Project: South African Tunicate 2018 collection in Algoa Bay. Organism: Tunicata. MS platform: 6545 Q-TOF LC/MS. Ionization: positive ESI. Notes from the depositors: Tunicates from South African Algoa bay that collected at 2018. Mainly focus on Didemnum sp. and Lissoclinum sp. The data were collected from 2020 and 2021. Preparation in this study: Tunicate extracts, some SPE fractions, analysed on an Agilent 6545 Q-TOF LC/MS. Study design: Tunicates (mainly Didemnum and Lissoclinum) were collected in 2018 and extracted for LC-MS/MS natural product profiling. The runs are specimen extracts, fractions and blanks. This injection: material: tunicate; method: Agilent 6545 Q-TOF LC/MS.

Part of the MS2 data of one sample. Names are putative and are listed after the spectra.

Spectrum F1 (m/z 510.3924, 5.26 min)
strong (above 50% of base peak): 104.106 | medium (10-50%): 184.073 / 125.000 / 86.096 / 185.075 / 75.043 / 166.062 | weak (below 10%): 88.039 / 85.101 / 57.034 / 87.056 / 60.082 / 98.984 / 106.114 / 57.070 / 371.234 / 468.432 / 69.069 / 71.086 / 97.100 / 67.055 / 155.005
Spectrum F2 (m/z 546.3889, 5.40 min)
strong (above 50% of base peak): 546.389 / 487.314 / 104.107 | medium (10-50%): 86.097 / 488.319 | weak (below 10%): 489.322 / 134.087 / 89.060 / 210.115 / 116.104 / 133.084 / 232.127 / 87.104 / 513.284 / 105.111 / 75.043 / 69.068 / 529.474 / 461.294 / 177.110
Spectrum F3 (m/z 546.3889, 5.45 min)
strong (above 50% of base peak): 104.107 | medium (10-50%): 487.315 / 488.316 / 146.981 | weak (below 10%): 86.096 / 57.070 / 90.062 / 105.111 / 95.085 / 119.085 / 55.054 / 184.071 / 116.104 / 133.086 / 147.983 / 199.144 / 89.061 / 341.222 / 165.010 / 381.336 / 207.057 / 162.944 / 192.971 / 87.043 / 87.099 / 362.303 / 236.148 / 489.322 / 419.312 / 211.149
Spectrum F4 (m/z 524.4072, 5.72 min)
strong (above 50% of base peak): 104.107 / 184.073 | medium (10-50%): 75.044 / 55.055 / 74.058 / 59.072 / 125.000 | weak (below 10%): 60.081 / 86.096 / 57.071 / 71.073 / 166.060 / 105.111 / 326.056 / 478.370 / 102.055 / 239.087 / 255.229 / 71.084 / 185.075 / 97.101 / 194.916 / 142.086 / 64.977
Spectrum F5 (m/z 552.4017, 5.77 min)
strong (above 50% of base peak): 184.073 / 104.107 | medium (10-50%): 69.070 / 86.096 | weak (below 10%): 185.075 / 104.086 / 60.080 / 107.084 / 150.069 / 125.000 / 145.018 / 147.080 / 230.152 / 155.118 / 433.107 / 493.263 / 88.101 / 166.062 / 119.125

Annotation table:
F1 (510.3924): Tentative: LPC O-18:0 (C26H56NO6P, [M+H]+). Belongs to ether lysophosphatidylcholine.
Peak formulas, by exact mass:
  57.070 C4H9+
  71.086 C5H11+
  85.101 C6H13+
  86.096 C5H12N+
  104.106 C5H14NO+
  125.000 C2H6O4P+
F2 (546.3889): Ion C27H58NNaO6P+, likely [M+Na]+ of C27H58NO6P; structure open. Likely class: Glycerophospholipids.
Candidates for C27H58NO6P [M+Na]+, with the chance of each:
  Edelfosine, CCCCCCCCCCCCCCCCCCOCC(COP(=O)([O-])OCC[N+](C)(C)C)OC (46%)
  not listed (54%)
Peak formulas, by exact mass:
  86.097 C5H12N+
  104.107 C5H14NO+
  487.314 C24H49NaO6P+ (C3H9N lost)
  546.389 C27H58NNaO6P+ precursor
F3 (546.3889): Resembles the [M+Na]+ spectrum of LPC 20:0 (m/z 574.3843); the precursor differs by -CO. 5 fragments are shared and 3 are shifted. Ion C27H58NNaO6P+, neutral C27H58NO6P. The link is tentative.
Peak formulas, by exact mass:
  57.070 C4H9+
  86.096 C5H12N+
  95.085 C7H11+
  104.107 C5H14NO+
  146.981 C2H5NaO4P+
  487.315 C24H49NaO6P+ (C3H9N lost)
F4 (524.4072): Ion C27H59NO6P+, likely [M+H]+ of C27H58NO6P; structure open.
Peak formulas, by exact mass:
  57.071 C4H9+
  60.081 C3H10N+
  75.044 C3H7O2+
  86.096 C5H12N+
  102.055 C4H8NO2+
  104.107 C5H14NO+
  125.000 C2H6O4P+
F5 (552.4017): LPC 20:0, C28H58NO7P, [M+H]+; lysophosphatidylcholine by its class-specific fragments.
Peak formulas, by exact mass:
  60.080 C3H10N+
  69.070 C5H9+
  86.096 C5H12N+
  104.107 C5H14NO+
  125.000 C2H6O4P+
  147.080 C10H11O+
  230.152 C15H20NO+
